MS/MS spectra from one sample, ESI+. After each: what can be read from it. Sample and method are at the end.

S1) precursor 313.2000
strong (>30%): 277.1793 [C17H25O3+ loss of 2 H2O] 209.1173 [C12H17O3+] 191.1066 151.0391 [C8H7O3+] 127.1117 [C8H15O+] 125.0961 125.0598 [C7H9O2+] 123.0805 109.0648 [C7H9O+] 107.0856 [C8H11+] 99.0441 [C5H7O2+] 95.0856 [C7H11+] 71.0494 [C4H7O+]
medium (5-30%): 279.1586 [C16H23O4+ loss of CH6O] 267.1707 210.1208 183.1018 [C10H15O3+] 165.0909 [C10H13O2+] 163.1119 [C11H15O+] 155.1067 [C9H15O2+] 153.0911 [C9H13O2+] 151.0753 [C9H11O2+] 149.0963 [C10H13O+] 135.0804 [C9H11O+] 127.0753 [C7H11O2+] 121.1011 119.0856 [C9H11+] 111.0805 [C7H11O+] 109.1012 [C8H13+] 105.0336 [C7H5O+] 99.0805 [C6H11O+] 97.0648 [C6H9O+] 95.0492 [C6H7O+] 93.0699 [C7H9+] 81.0701 [C6H9+] 69.0338 [C4H5O+]
Ion formula C17H29O5+; adduct and structure open. Another ion of the same compound would help confirm this. Confidence 0.97. RT = 148 s

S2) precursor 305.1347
strong (>30%): 305.1354 [C15H22NaO5+ precursor]
medium (5-30%): 99.0441 [C5H7O2+] 95.0855 [C7H11+] 95.0492 [C6H7O+]
weak (<5%): 287.1626 251.1269 209.1172 [C12H17O3+ loss of C3H5NaO2] 189.1119 [C9H17O4+] 167.1431 [C11H19O+] 165.1276 [C11H17O+] 153.0911 [C9H13O2+] 151.0390 [C8H7O3+] 149.0961 [C10H13O+] 137.0964 [C9H13O+] 135.0805 [C9H11O+] 133.1013 [C10H13+] 127.0755 [C7H11O2+] 125.0961 123.1167 [C9H15+] 123.0804 121.1011 121.0647 [C8H9O+] 119.0854 [C9H11+] 111.0805 [C7H11O+] 109.1012 [C8H13+] 109.0648 [C7H9O+] 107.0856 [C8H11+] 99.0806 [C6H11O+] 97.1012 [C7H13+] 97.0648 [C6H9O+] 93.0699 [C7H9+] 85.0648 [C5H9O+] 83.0857 [C6H11+] 81.0700 [C6H9+] 71.0494 [C4H7O+] 67.0546 [C5H7+]
C15H22NaO5+; most likely C15H22O5 as [M+Na]+. No structure assigned. Confidence 0.91. RT = 154 s

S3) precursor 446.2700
strong (>30%): 153.0910 [C9H13O2+] 143.1066 [C8H15O2+] 127.0754 [C7H11O2+] 125.0961 123.0803 109.0649 [C7H9O+] 107.0855 [C8H11+] 99.0440 [C5H7O2+] 95.0491 [C6H7O+] 85.0649 [C5H9O+] 71.0494 [C4H7O+] 59.0496 [C3H7O+]
medium (5-30%): 393.2256 [C22H33O6+ loss of 2 H2O + NH3] 375.2162 [C22H31O5+ loss of H9NO3] 209.1171 [C12H17O3+] 183.1017 [C10H15O3+] 167.1068 [C10H15O2+] 165.0911 [C10H13O2+] 163.1117 [C11H15O+] 155.1067 [C9H15O2+] 151.0754 [C9H11O2+] 149.0962 [C10H13O+] 141.0910 [C8H13O2+] 139.0752 [C8H11O2+] 135.0804 [C9H11O+] 133.1011 [C10H13+] 127.1116 [C8H15O+] 125.0597 [C7H9O2+] 121.1012 111.0805 [C7H11O+] 97.1012 [C7H13+] 97.0648 [C6H9O+] 95.0855 [C7H11+] 93.0699 [C7H9+] 83.0493 [C5H7O+] 81.0701 [C6H9+]
C22H40NO8+; most likely C22H36O8 as [M+NH4]+. No structure assigned. Confidence 0.92. RT = 158 s.
Possible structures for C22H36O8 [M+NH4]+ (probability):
11% CC1(C)OCC(C2OC(C)(C)OC2C=CC2OC(C)(C)OC2C2COC(C)(C)O2)O1
3% CCOC(=O)CC1OC2CC3OC4COC(C)(C)OC4CCC3OC2(C)CC1(C)O
86% other

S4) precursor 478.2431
strong (>30%): 281.1532 [C19H21O2+] 211.0754 [C14H11O2+]
medium (5-30%): 282.1566 239.1071 [C16H15O2+] 227.1280 [C12H19O4+] 225.0912 [C15H13O2+] 212.0789 197.0598 [C13H9O2+] 125.0961 107.0492 [C7H7O+] 85.0285 [C4H5O2+]
weak (<5%): 299.1640 [C19H23O3+] 245.1379 [C12H21O5+] 213.0910 199.0755 [C13H11O2+] 189.1120 153.0910 145.0494 [C6H9O4+] 135.0804 127.0391 123.0804 107.0856 [C8H11+] 99.0440 [C5H7O2+] 97.0284 95.0855 93.0699 83.0493 81.0701 59.0496
C25H36NO8+; most likely C25H32O8 as [M+NH4]+. No structure assigned. Confidence 0.97. RT = 164 s

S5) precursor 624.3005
strong (>30%): 163.0602 [C6H11O5+] 145.0496 [C6H9O4+] 127.0390 [C6H7O3+] 107.0491 [C7H7O+] 103.0390 [C4H7O3+] 85.0285 [C4H5O2+]
medium (5-30%): 307.1014 [C12H19O9+] 283.1690 [C19H23O2+] 247.0809 [C10H15O7+] 187.0600 [C8H11O5+] 128.0423 109.0284 [C6H5O2+] 99.0441 [C5H7O2+] 97.0284 [C5H5O2+] 69.0339 [C4H5O+]
weak (<5%): 447.3466 391.1892 373.1796 349.1801 307.1682 271.0806 [C12H15O7+] 205.0707 [C8H13O6+] 189.1274 [C13H17O+] 187.1114 169.0496 147.0806 146.0529 104.0423 81.0336
C31H46NO12+; most likely C31H42O12 as [M+NH4]+. No structure assigned. Class: Saccharolipids. Confidence 0.97. RT = 165 s.
Possible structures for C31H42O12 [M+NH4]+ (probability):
15% CC(O)(CC(=O)O)CC(=O)OCC1OC(OC(CCCCc2ccc(O)cc2)CCc2ccc(O)cc2)C(O)C(O)C1O (in silico)
85% other

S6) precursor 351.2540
strong (>30%): 351.2531 [C21H35O4+ precursor] 333.2048 293.1740 277.2156 [C18H29O2+ loss of C3H6O2] 259.2052 209.1171 183.1016 167.1067 161.1325 [C12H17+] 151.1117 [C10H15O+] 149.1324 [C11H17+] 149.0961 [C10H13O+] 147.1167 [C11H15+] 137.0959 [C9H13O+] 135.1167 [C10H15+] 133.1011 [C10H13+] 125.0961 123.0804 121.1011 119.0855 [C9H11+] 111.0804 [C7H11O+] 109.1012 [C8H13+] 107.0855 [C8H11+] 105.0698 [C8H9+] 99.0804 [C6H11O+] 99.0440 97.0647 [C6H9O+] 95.0855 [C7H11+] 93.0699 [C7H9+] 83.0856 [C6H11+] 81.0700 [C6H9+] 79.0544 [C6H7+] 71.0858 [C5H11+] 69.0702 [C5H9+] 67.0546 [C5H7+] 55.0547 [C4H7+]
Level 3: related to FA 18:3;O, with +C3H4O (+56.0262 Da). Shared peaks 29, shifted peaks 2. Formula C21H34O4, [M+H]+. Treat the relationship as a lead only. RT = 169 s

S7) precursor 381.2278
strong (>30%): 381.2265 [C21H33O6+ precursor] 149.0962 [C10H13O+] 125.0961 123.0804 119.0856 [C9H11+] 109.1013 [C8H13+] 109.0649 [C7H9O+] 107.0856 [C8H11+] 99.0441 [C5H7O2+] 95.0856 [C7H11+] 93.0700 [C7H9+] 81.0701 [C6H9+]
medium (5-30%): 363.2175 [C21H31O5+ loss of H2O] 183.1015 [C10H15O3+] 165.0910 [C10H13O2+] 163.1119 [C11H15O+] 155.1069 [C9H15O2+] 153.0911 [C9H13O2+] 145.1012 [C11H13+] 137.0961 [C9H13O+] 135.0805 [C9H11O+] 133.1013 [C10H13+] 127.1118 [C8H15O+] 127.0754 [C7H11O2+] 125.0598 [C7H9O2+] 121.1011 121.0647 [C8H9O+] 111.0805 [C7H11O+] 105.0699 [C8H9+] 99.0805 [C6H11O+] 97.1012 [C7H13+] 97.0649 [C6H9O+] 95.0492 [C6H7O+] 85.0649 [C5H9O+] 71.0495 [C4H7O+] 67.0546 [C5H7+]
Ion formula C21H33O6+; adduct and structure open. Confidence 0.92. RT = 182 s

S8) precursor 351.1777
strong (>30%): 351.1775 [C17H28NaO6+ precursor]
medium (5-30%): 333.2055 277.2155 259.2055 163.1118 161.1326 [C12H17+] 159.1170 [C12H15+] 149.0961 [C10H13O+] 147.1168 [C11H15+] 145.1012 [C11H13+] 137.0961 135.1168 [C10H15+] 135.0804 [C9H11O+] 133.1011 [C10H13+] 125.0961 123.0804 121.1012 119.0855 [C9H11+] 113.0961 111.0804 109.1012 [C8H13+] 109.0649 [C7H9O+] 107.0855 [C8H11+] 105.0699 [C8H9+] 99.0805 [C6H11O+] 99.0441 [C5H7O2+] 95.0855 [C7H11+] 93.0699 [C7H9+] 85.0649 [C5H9O+] 83.0857 [C6H11+] 81.0700 [C6H9+] 79.0544 [C6H7+] 69.0702 [C5H9+] 67.0546 [C5H7+] 57.0704 [C4H9+] 55.0547 [C4H7+]
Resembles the [M+Na]+ spectrum of a known compound (CC(=O)OC1C(O)C(C)(O)C(C=CC(=O)O)C2(C)CCCC(C)(C)C12, m/z 377.1935); the precursor differs by -C2H2. (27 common, 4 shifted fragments) That gives C17H28O6 ([M+Na]+). The scaffold is a hypothesis. RT = 184 s

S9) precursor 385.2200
strong (>30%): 385.2196 [C20H33O7+ precursor] 223.1330 [C13H19O3+] 189.1121 [C9H17O4+] 125.0961 107.0855 [C8H11+] 99.0440 [C5H7O2+] 97.1012 [C7H13+] 95.0855 [C7H11+]
medium (5-30%): 367.2094 [C20H31O6+ loss of H2O] 349.2010 [C20H29O5+ loss of 2 H2O] 331.1890 [C20H27O4+ loss of 3 H2O] 275.1997 [C18H27O2+] 267.1588 [C15H23O4+] 227.1277 [C12H19O4+] 205.1223 [C13H17O2+] 183.1016 [C10H15O3+] 167.1068 [C10H15O2+] 153.0910 [C9H13O2+] 151.1119 [C10H15O+] 149.0962 [C10H13O+] 141.0909 [C8H13O2+] 137.0961 [C9H13O+] 135.0804 [C9H11O+] 133.1012 [C10H13+] 123.0804 111.0804 [C7H11O+] 109.1012 [C8H13+] 109.0649 [C7H9O+] 97.0648 [C6H9O+] 93.0699 [C7H9+] 85.0649 [C5H9O+] 83.0857 [C6H11+] 81.0701 [C6H9+] 71.0495 [C4H7O+] 67.0546 [C5H7+] 55.0547 [C4H7+]
Ion formula C20H33O7+; adduct and structure open. Another ion of the same compound would help confirm this. Confidence 0.92. RT = 187 s

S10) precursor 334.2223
strong (>30%): 189.1120 [C9H17O4+] 175.0965 [C8H15O4+] 129.0909 [C7H13O2+] 125.0961 111.0804 [C7H11O+] 83.0857 [C6H11+]
medium (5-30%): 299.1848 [C16H27O5+ loss of H2O + NH3] 176.1000 171.1016 [C9H15O3+] 157.0860 [C8H13O3+] 153.0909 [C9H13O2+] 149.0597 [C9H9O2+] 143.1067 [C8H15O2+] 141.0909 [C8H13O2+] 139.0753 [C8H11O2+] 135.0803 [C9H11O+] 133.1012 [C10H13+] 130.0943 123.0804 121.1012 119.0856 [C9H11+] 109.1012 [C8H13+] 109.0648 [C7H9O+] 107.0855 [C8H11+] 99.0803 [C6H11O+] 99.0441 [C5H7O2+] 97.1011 [C7H13+] 97.0648 [C6H9O+] 95.0855 [C7H11+] 93.0699 [C7H9+] 85.0649 [C5H9O+] 81.0700 [C6H9+] 79.0543 [C6H7+] 69.0702 [C5H9+] 67.0546 [C5H7+] 55.0547 [C4H7+]
C16H32NO6+; most likely C16H28O6 as [M+NH4]+. No structure assigned. Confidence 0.99. RT = 190 s

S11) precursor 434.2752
strong (>30%): 399.2379 [C21H35O7+ loss of H2O + NH3] 245.1378 [C12H21O5+] 231.1223 [C11H19O5+] 229.1432 [C12H21O4+] 227.1278 [C12H19O4+] 213.1120 [C11H17O4+] 189.1119 [C9H17O4+] 125.0961 109.1012 [C8H13+] 95.0855 [C7H11+] 83.0856 [C6H11+]
medium (5-30%): 400.2413 243.1584 [C13H23O4+] 228.1313 187.1327 [C10H19O3+] 175.0963 [C8H15O4+] 173.1172 [C9H17O3+] 155.1067 [C9H15O2+] 153.0909 [C9H13O2+] 137.0961 [C9H13O+] 135.0804 [C9H11O+] 133.1011 [C10H13+] 123.1167 [C9H15+] 123.0804 121.1011 119.0855 [C9H11+] 111.0804 [C7H11O+] 107.0855 [C8H11+] 99.0804 [C6H11O+] 99.0440 [C5H7O2+] 97.1011 [C7H13+] 93.0699 [C7H9+] 85.0649 [C5H9O+] 81.0700 [C6H9+] 67.0546 [C5H7+] 55.0547 [C4H7+]
C21H40NO8+; most likely C21H36O8 as [M+NH4]+. No structure assigned. Confidence 0.98. RT = 193 s

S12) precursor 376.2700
strong (>30%): 277.2157 [C18H29O2+ loss of CH9NO4] 149.0597 [C9H9O2+] 141.0909 [C8H13O2+] 125.0961 123.0803 97.0648 [C6H9O+] 95.0855 [C7H11+]
medium (5-30%): 295.2259 [C18H31O3+ loss of CH7NO3] 189.1120 [C9H17O4+] 155.1066 [C9H15O2+] 153.0910 [C9H13O2+] 151.1117 [C10H15O+] 151.0754 [C9H11O2+] 149.0961 [C10H13O+] 147.1167 [C11H15+] 137.0959 [C9H13O+] 135.0804 [C9H11O+] 133.1011 [C10H13+] 121.1011 119.0856 [C9H11+] 111.0804 [C7H11O+] 109.1012 [C8H13+] 109.0648 [C7H9O+] 107.0855 [C8H11+] 105.0699 [C8H9+] 99.0804 [C6H11O+] 99.0440 [C5H7O2+] 97.1012 [C7H13+] 95.0492 [C6H7O+] 93.0699 [C7H9+] 85.0648 [C5H9O+] 83.0856 [C6H11+] 81.0700 [C6H9+] 79.0543 [C6H7+] 71.0858 [C5H11+] 67.0546 [C5H7+]
Ion formula C19H38NO6+; adduct and structure open. Another ion of the same compound would help confirm this. Confidence 0.92. RT = 195 s

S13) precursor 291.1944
strong (>30%): 291.1949 [C18H27O3+ precursor] 273.1845 [C18H25O2+ loss of H2O] 147.0804 [C10H11O+] 145.1012 [C11H13+] 135.0804 [C9H11O+] 119.0855 [C9H11+] 81.0700 [C6H9+]
medium (5-30%): 274.1880 249.1479 193.1221 163.1118 [C11H15O+] 161.0962 [C11H13O+] 159.1167 [C12H15+] 157.1012 [C12H13+] 149.0962 [C10H13O+] 143.0855 [C11H11+] 131.0855 [C10H11+] 125.0961 123.0804 121.1012 121.0648 [C8H9O+] 117.0699 [C9H9+] 109.1012 [C8H13+] 109.0648 [C7H9O+] 107.0855 [C8H11+] 107.0491 [C7H7O+] 105.0699 [C8H9+] 97.1012 [C7H13+] 95.0855 [C7H11+] 93.0699 [C7H9+] 91.0542 [C7H7+] 83.0857 [C6H11+] 79.0544 [C6H7+] 67.0546 [C5H7+] 57.0340 [C3H5O+] 55.0547 [C4H7+]
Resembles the [M+H-H2O]+ spectrum of FA 18:3;O2 (m/z 293.2111); the precursor differs by -H2. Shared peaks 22, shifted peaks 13. That gives C18H27O3+. The link is tentative. RT = 195 s

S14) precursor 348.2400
strong (>30%): 189.1120 [C9H17O4+] 125.0961 97.1012 [C7H13+]
medium (5-30%): 313.2004 [C17H29O5+ loss of H2O + NH3] 190.1154 171.1015 [C9H15O3+] 165.0547 [C9H9O3+] 153.0910 [C9H13O2+] 149.0597 [C9H9O2+] 143.1066 [C8H15O2+] 135.0804 [C9H11O+] 126.0994 107.0855 [C8H11+] 83.0856 [C6H11+] 55.0547 [C4H7+]
weak (<5%): 314.2036 93.0699 81.0700 [C6H9+] 67.0546
C17H34NO6+; most likely C17H30O6 as [M+NH4]+. No structure assigned. Class: Fatty Acyls. Confidence 0.95. RT = 200 s

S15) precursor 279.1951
strong (>30%): 279.1953 [C17H27O3+ precursor] 163.1117 [C11H15O+] 151.1118 [C10H15O+] 109.1012 [C8H13+] 95.0855 [C7H11+] 95.0492 [C6H7O+] 81.0700 [C6H9+] 67.0546 [C5H7+]
medium (5-30%): 261.1848 [C17H25O2+ loss of H2O] 233.1899 [C16H25O+ loss of CH2O2] 223.1331 167.1066 153.0910 149.0962 [C10H13O+] 147.1167 [C11H15+] 145.1012 [C11H13+] 141.0909 137.1324 135.1167 [C10H15+] 135.0804 [C9H11O+] 133.1011 [C10H13+] 125.0961 123.1168 [C9H15+] 123.0804 121.1011 119.0855 [C9H11+] 109.0648 [C7H9O+] 107.0855 [C8H11+] 99.0804 [C6H11O+] 93.0699 [C7H9+] 83.0857 [C6H11+] 79.0544 [C6H7+] 71.0858 [C5H11+] 69.0702 [C5H9+] 57.0704 [C4H9+] 55.0547 [C4H7+]
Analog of FA 18:3;O; mass difference -16.0313, -CH4. 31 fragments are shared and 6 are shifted. So [M+H]+ of C17H26O3. The link is tentative. RT = 202 s

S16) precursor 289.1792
strong (>30%): 289.1794 [C18H25O3+ precursor] 159.0806 [C11H11O+]
medium (5-30%): 271.1689 [C18H23O2+ loss of H2O] 235.2058 233.1536 217.1952 215.1433 183.1014 149.0598 147.1167 [C11H15+] 147.0805 [C10H11O+] 135.0804 [C9H11O+] 133.1012 [C10H13+] 131.0855 [C10H11+] 125.0961 123.0805 121.1012 121.0648 [C8H9O+] 119.0855 [C9H11+] 109.1012 [C8H13+] 109.0649 [C7H9O+] 107.0855 [C8H11+] 107.0491 [C7H7O+] 105.0699 [C8H9+] 99.0804 97.1012 [C7H13+] 95.0855 [C7H11+] 93.0700 [C7H9+] 91.0543 [C7H7+] 83.0857 [C6H11+] 81.0701 [C6H9+] 79.0544 [C6H7+] 69.0702 [C5H9+] 67.0546 [C5H7+] 57.0340 [C3H5O+] 55.0547 [C4H7+]
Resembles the [M+H-H2O]+ spectrum of FA 18:3;O2 (m/z 293.2111); the precursor differs by -H4. (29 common, 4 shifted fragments) Ion formula C18H25O3+. The link is tentative. RT = 206 s

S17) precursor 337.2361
strong (>30%): 337.2348 [C20H33O4+ precursor]
medium (5-30%): 319.2265 [C20H31O3+ loss of H2O] 319.1898 296.2572 171.1378 [C10H19O2+] 163.1118 [C11H15O+] 153.0910 [C9H13O2+] 151.1118 [C10H15O+] 151.0752 [C9H11O2+] 149.0963 [C10H13O+] 149.0599 [C9H9O2+] 147.1167 [C11H15+] 145.1013 [C11H13+] 135.0804 [C9H11O+] 133.1012 [C10H13+] 125.0961 123.0804 121.1012 119.0857 [C9H11+] 111.0804 [C7H11O+] 109.1012 [C8H13+] 109.0648 [C7H9O+] 107.0855 [C8H11+] 105.0699 [C8H9+] 99.0805 [C6H11O+] 99.0442 [C5H7O2+] 95.0856 [C7H11+] 95.0491 [C6H7O+] 93.0700 [C7H9+] 85.0650 [C5H9O+] 83.0493 [C5H7O+] 81.0700 [C6H9+] 79.0544 [C6H7+] 71.0858 [C5H11+] 71.0495 [C4H7O+] 69.0702 [C5H9+]
Ion formula C20H33O4+; adduct and structure open. Confidence 0.96. RT = 207 s

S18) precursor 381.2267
strong (>30%): 381.2247 [C21H33O6+ precursor] 171.1379 [C10H19O2+] 125.0960 109.1012 [C8H13+] 109.0648 [C7H9O+] 107.0855 [C8H11+] 99.0804 [C6H11O+] 99.0440 [C5H7O2+] 95.0856 [C7H11+] 93.0699 [C7H9+] 81.0700 [C6H9+] 71.0858 [C5H11+]
medium (5-30%): 363.2160 [C21H31O5+ loss of H2O] 345.2054 [C21H29O4+ loss of 2 H2O] 335.2198 [C20H31O4+ loss of CH2O2] 289.2158 [C19H29O2+ loss of C2H4O4] 195.1000 153.0908 [C9H13O2+] 151.1116 [C10H15O+] 149.0962 [C10H13O+] 147.1169 [C11H15+] 137.0961 [C9H13O+] 135.0803 [C9H11O+] 133.1011 [C10H13+] 127.1115 [C8H15O+] 123.0805 121.1012 119.0856 [C9H11+] 111.0805 [C7H11O+] 105.0699 [C8H9+] 95.0493 [C6H7O+] 85.0649 [C5H9O+] 83.0857 [C6H11+] 83.0493 [C5H7O+] 71.0495 [C4H7O+] 67.0546 [C5H7+]
Tentative composition C21H33O6+. Confidence 0.64. RT = 208 s

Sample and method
Species: Homo sapiens
MS platform: Q Exactive
Method: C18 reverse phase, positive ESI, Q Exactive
Extract: ethanol-water (9:1)
Material: arm skin swab
Time: day 4
